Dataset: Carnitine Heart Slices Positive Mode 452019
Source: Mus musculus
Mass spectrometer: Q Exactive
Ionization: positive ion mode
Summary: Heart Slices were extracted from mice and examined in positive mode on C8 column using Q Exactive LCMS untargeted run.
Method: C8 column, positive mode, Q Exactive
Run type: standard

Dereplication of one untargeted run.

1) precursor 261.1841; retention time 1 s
msms = {261.184: (1.000, "C17H25O2+ (precursor)"), 57.071: (0.443, "C4H9+"), 259.169: 0.135, 205.122: (0.090, "C13H17O2+"), 95.086: (0.041, "C7H11+"), 163.111: (0.035, "C11H15O+"), 159.117: (0.033, "C12H15+"), 149.132: (0.033, "C11H17+"), 219.174: (0.033, "C15H23O+"), 145.101: (0.031, "C11H13+"), 81.070: (0.028, "C6H9+"), 121.065: (0.026, "C8H9O+"), 109.101: (0.023, "C8H13+"), 135.080: (0.022, "C9H11O+")}
Interpretation: Ion C17H25O2+, likely [M+H]+ of C17H24O2; structure open. Confidence 0.92.

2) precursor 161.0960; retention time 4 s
msms = {161.096: (1.000, "C11H13O+ (precursor)"), 105.070: (0.295, "C8H9+"), 133.101: (0.187, "C10H13+"), 146.073: (0.144, "C10H10O+•"), 91.055: (0.126, "C7H7+"), 57.071: (0.103, "C4H9+"), 133.065: (0.100, "C9H9O+"), 121.065: (0.099, "C8H9O+"), 119.086: (0.097, "C9H11+"), 117.070: (0.089, "C9H9+"), 89.060: 0.084, 79.055: (0.081, "C6H7+"), 72.045: 0.071, 81.070: (0.068, "C6H9+")}
Interpretation: Composition C11H13O+; not identified further. Confidence 1.00.

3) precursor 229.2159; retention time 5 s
msms = {57.071: (1.000, "C4H9+"), 69.070: (0.773, "C5H9+"), 55.055: (0.575, "C4H7+"), 83.086: (0.432, "C6H11+"), 95.086: (0.420, "C7H11+"), 97.102: (0.412, "C7H13+"), 81.070: (0.378, "C6H9+"), 71.086: (0.331, "C5H11+"), 67.055: (0.301, "C5H7+"), 89.060: 0.292, 229.216: (0.251, "C14H29O2+ (precursor)"), 109.101: (0.235, "C8H13+"), 103.076: (0.230, "C5H11O2+"), 91.054: 0.125}
Interpretation: Composition C14H29O2+; not identified further. Likely class: Fatty Acyls. Confidence 1.00.

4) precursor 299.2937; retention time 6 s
msms = {299.295: (1.000, "C19H39O2+ (precursor)"), 57.071: (0.656, "C4H9+"), 69.070: (0.511, "C5H9+"), 71.086: (0.436, "C5H11+"), 83.086: (0.408, "C6H11+"), 95.086: (0.376, "C7H11+"), 55.055: (0.365, "C4H7+"), 81.070: (0.352, "C6H9+"), 97.101: (0.307, "C7H13+"), 67.055: (0.230, "C5H7+"), 85.102: (0.139, "C6H13+"), 72.081: 0.111, 135.116: (0.101, "C10H15+"), 103.076: (0.096, "C5H11O2+")}
Interpretation: Ion C19H39O2+, likely [M+H]+ of C19H38O2; structure open. Likely class: Fatty Acyls. Confidence 0.95.

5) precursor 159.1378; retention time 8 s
msms = {69.070: (1.000, "C5H9+"), 55.055: (0.908, "C4H7+"), 57.071: (0.780, "C4H9+"), 83.086: (0.556, "C6H11+"), 89.060: 0.554, 72.045: 0.542, 105.070: 0.460, 97.102: (0.350, "C7H13+"), 93.070: (0.339, "C7H9+"), 81.070: (0.330, "C6H9+"), 97.065: (0.305, "C6H9O+"), 79.055: (0.262, "C6H7+"), 103.076: (0.255, "C5H11O2+"), 67.055: (0.254, "C5H7+")}
Interpretation: Ion C9H19O2+, likely [M+H]+ of C9H18O2; structure open. Confidence 0.98.
Chance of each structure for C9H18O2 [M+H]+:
11% 7-methyloctanoic acid, CC(C)CCCCCC(=O)O
9% Perlargonic acid, CCCCCCCCC(=O)O
7% 2-methyloctanoic acid, CCCCCCC(C)C(=O)O
5% 6-methyloctanoic acid, CCC(C)CCCCC(=O)O
4% 2,6-dimethylheptanoic acid, CC(C)CCCC(C)C(=O)O
64% not listed

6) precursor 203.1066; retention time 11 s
msms = {161.096: (1.000, "C11H13O+"), 203.106: (0.334, "C13H15O2+ (precursor)"), 105.070: (0.264, "C8H9+"), 57.070: (0.258, "C4H9+"), 149.023: 0.249, 133.101: (0.212, "C10H13+"), 95.086: (0.206, "C7H11+"), 114.055: 0.192, 119.086: (0.173, "C9H11+"), 109.101: 0.157, 146.073: 0.090, 91.055: (0.088, "C7H7+"), 81.070: (0.081, "C6H9+"), 93.070: (0.077, "C7H9+")}
Interpretation: Composition C13H15O2+; not identified further. Confidence 1.00.

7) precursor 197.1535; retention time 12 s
msms = {69.070: (1.000, "C5H9+"), 57.071: (0.861, "C4H9+"), 81.070: (0.743, "C6H9+"), 74.097: 0.704, 95.086: (0.699, "C7H11+"), 83.086: (0.637, "C6H11+"), 55.055: (0.587, "C4H7+"), 109.101: (0.382, "C8H13+"), 67.055: (0.378, "C5H7+"), 93.070: (0.309, "C7H9+"), 79.055: (0.284, "C6H7+"), 107.086: (0.275, "C8H11+"), 71.050: (0.267, "C4H7O+"), 100.076: 0.264}
Interpretation: Composition C12H21O2+; not identified further. Confidence 0.99.

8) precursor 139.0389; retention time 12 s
msms = {121.028: (1.000, "C7H5O2+"), 81.070: 0.478, 95.086: 0.451, 83.050: (0.353, "C5H7O+"), 97.065: 0.314, 67.055: (0.306, "C5H7+"), 69.034: (0.293, "C4H5O+"), 55.055: (0.258, "C4H7+"), 93.070: 0.225, 79.055: 0.215, 69.071: 0.147, 139.039: (0.147, "C7H7O3+ (precursor)"), 91.054: 0.135, 95.049: (0.132, "C6H7O+")}
Interpretation: Composition C7H7O3+; not identified further. Confidence 0.99.

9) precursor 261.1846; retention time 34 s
msms = {261.184: (1.000, "C17H25O2+ (precursor)"), 57.071: (0.450, "C4H9+"), 259.169: 0.263, 205.122: (0.114, "C13H17O2+"), 237.908: 0.060, 84.960: 0.060, 163.112: (0.041, "C11H15O+"), 219.174: (0.039, "C15H23O+"), 159.117: (0.033, "C12H15+"), 105.034: (0.030, "C7H5O+"), 145.101: (0.030, "C11H13+"), 149.133: (0.028, "C11H17+"), 95.086: (0.027, "C7H11+"), 81.070: (0.026, "C6H9+")}
Interpretation: Ion C17H25O2+, likely [M+H]+ of C17H24O2; structure open. Confidence 0.95.

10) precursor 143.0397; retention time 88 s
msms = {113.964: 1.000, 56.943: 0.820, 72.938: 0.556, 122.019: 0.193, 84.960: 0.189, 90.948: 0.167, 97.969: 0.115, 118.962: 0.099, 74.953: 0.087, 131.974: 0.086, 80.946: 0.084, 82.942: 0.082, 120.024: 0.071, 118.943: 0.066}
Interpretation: Unassigned.

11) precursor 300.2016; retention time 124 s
msms = {89.060: (1.000, "C4H9O2+ (*CCOCCO)"), 283.175: (0.785, "C12H27O7+"), 133.086: (0.456, "C6H13O3+ (*CCOCCOCCO)"), 177.112: 0.167, 284.179: 0.100, 95.086: (0.064, "C7H11+"), 81.071: (0.054, "C6H9+"), 55.935: 0.054, 69.071: (0.048, "C5H9+"), 276.897: 0.047, 57.071: (0.046, "C4H9+"), 55.055: 0.040, 90.063: 0.038, 67.055: 0.037}
Interpretation: Hexaethylene glycol, OCCOCCOCCOCCOCCOCCO; C12H26O7, [M+NH4]+. No standard was run. Likely class: Organooxygen compounds. Confidence 0.90.
Chance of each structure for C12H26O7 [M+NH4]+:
90% Hexaethylene glycol, OCCOCCOCCOCCOCCOCCO
10% not listed

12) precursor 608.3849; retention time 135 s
msms = {89.060: (1.000, "C4H9O2+"), 133.086: (0.599, "C6H13O3+"), 70.066: 0.356, 177.112: (0.216, "C8H17O4+"), 110.071: 0.161, 84.081: 0.148, 87.045: (0.134, "C4H7O2+"), 86.097: 0.126, 129.102: 0.095, 120.081: 0.070, 591.358: (0.062, "C26H55O14+"), 221.138: (0.054, "C10H21O5+"), 217.134: 0.053, 245.128: 0.049}
Interpretation: Composition C26H58NO14+; not identified further. Likely class: Organooxygen compounds. Confidence 0.99.
